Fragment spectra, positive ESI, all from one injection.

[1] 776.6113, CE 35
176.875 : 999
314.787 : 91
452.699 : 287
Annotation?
Unknown. Retention 971 s.

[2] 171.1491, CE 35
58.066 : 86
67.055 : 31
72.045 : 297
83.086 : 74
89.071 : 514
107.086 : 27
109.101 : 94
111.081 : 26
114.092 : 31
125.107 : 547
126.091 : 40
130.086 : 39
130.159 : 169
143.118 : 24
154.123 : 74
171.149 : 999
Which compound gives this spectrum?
Likely formula C9H18N2O ([M+H]+, ion C9H19N2O+). Retention 973 s.

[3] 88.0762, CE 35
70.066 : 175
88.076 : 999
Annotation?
Likely formula C4H9NO ([M+H]+, ion C4H10NO+). Retention 977 s.
Ranked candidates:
  2-(1-Aziridinyl)ethanol, OCCN1CC1 as [M+H]+ 9%
  Morpholine, C1COCCN1 as [M+H]+ 6%
  Diethanolamine, OCCNCCO as [M+H-H2O]+ 5%
  pyrrolidin-3-ol, OC1CCNC1 as [M+H]+ 4%
  not listed 76%

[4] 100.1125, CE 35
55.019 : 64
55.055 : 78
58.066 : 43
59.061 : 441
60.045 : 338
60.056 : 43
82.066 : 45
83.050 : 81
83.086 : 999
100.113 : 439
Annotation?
The ion is C6H14N+. Retention 981 s.

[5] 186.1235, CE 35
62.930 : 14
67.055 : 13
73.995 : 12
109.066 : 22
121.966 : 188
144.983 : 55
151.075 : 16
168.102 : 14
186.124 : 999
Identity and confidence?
No annotation. Retention 983 s.

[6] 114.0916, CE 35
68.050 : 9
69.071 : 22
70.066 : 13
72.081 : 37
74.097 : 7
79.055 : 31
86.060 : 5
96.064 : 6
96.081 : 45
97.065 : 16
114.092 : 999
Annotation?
Likely formula C6H11NO ([M+H]+, ion C6H12NO+). Retention 987 s.
Ranked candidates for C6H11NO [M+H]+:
  Caprolactam, OC1=NCCCCC1 27%
  3-iminohexan-2-one, CCCC(=N)C(C)=O 11%
  1-imino-4-methylpentan-2-one, CC(C)CC(=O)C=N 3%
  not listed 59%

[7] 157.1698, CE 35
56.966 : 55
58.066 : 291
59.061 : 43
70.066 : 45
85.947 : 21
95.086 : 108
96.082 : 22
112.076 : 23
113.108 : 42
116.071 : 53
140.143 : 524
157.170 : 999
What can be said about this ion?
Likely formula C9H20N2 ([M+H]+, ion C9H21N2+). Retention 989 s.

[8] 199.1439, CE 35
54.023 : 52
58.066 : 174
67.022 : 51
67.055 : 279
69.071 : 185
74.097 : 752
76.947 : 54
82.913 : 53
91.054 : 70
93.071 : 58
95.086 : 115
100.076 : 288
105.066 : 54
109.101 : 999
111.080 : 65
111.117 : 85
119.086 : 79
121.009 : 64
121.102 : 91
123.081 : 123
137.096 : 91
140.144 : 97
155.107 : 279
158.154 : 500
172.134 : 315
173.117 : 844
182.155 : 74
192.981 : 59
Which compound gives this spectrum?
The ion is C10H19N2O2+. Retention 992 s.

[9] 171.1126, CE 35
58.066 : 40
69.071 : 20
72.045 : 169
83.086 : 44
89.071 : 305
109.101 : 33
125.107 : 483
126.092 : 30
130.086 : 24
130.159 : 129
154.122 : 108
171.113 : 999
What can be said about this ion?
The ion is C8H15N2O2+. Retention 996 s.
Ranked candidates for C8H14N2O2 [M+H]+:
  2-methyl-5-propan-2-yl-2,5-dihydropyrazine-3,6-diol, CC1N=C(O)C(C(C)C)N=C1O 10%
  1,5-diazecane-2,6-dione, O=C1CCCCNC(=O)CCN1 5%
  not listed 85%

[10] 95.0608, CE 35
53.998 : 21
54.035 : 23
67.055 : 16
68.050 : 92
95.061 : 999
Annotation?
Likely formula C5H6N2 ([M+H]+, ion C5H7N2+). Retention 1000 s.
Ranked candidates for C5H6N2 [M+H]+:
  Glutaronitrile, N#CCCCC#N 15%
  2-methylpyrazine, Cc1cnccn1 7%
  not listed 78%

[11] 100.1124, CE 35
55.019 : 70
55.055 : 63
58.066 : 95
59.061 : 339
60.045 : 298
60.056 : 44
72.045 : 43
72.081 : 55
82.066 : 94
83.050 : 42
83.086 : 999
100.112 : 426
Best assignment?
The ion is C6H14N+. Likely class: Organonitrogen compounds. Retention 1003 s.

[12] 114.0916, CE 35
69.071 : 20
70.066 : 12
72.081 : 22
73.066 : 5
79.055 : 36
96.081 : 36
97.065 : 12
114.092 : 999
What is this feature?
The ion is C6H12NO+. Retention 1009 s.

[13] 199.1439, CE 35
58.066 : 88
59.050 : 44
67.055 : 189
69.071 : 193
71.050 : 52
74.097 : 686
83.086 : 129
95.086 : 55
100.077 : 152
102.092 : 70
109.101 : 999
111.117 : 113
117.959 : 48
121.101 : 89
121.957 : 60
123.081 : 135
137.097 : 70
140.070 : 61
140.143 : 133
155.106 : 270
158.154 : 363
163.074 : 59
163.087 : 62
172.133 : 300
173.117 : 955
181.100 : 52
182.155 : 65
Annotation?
The ion is C10H19N2O2+. Retention 1013 s.

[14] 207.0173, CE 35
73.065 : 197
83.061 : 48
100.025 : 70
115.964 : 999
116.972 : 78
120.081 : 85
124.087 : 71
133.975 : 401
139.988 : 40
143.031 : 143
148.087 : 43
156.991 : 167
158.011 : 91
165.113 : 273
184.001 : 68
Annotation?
Unassigned. Retention 1015 s.

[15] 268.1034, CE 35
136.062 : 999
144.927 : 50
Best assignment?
The ion is C10H14N5O4+. Retention 1015 s.
Ranked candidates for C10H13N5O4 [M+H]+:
  Adenosine, Nc1ncnc2c1ncn2C1OC(CO)C(O)C1O 27%
  2-(hydroxymethyl)-5-(2-imino-1H-purin-9-yl)oxolane-3,4-diol, N=c1nc2c(c[nH]1)ncn2C1OC(CO)C(O)C1O 3%
  not listed 70%

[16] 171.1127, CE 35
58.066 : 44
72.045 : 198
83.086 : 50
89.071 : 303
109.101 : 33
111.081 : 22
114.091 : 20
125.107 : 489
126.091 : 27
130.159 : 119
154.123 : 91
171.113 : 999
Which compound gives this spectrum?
The ion is C8H15N2O2+. Retention 1017 s.
Ranked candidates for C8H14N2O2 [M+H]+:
  2-methyl-5-propan-2-yl-2,5-dihydropyrazine-3,6-diol, CC1N=C(O)C(C(C)C)N=C1O 10%
  1,5-diazecane-2,6-dione, O=C1CCCCNC(=O)CCN1 5%
  not listed 85%

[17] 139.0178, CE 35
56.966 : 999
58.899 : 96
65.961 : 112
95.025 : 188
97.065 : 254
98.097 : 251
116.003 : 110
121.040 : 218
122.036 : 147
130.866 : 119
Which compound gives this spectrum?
No annotation. Retention 1021 s.

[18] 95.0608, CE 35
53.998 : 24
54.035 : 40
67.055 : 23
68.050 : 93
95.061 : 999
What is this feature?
The ion is C5H7N2+. Retention 1022 s.
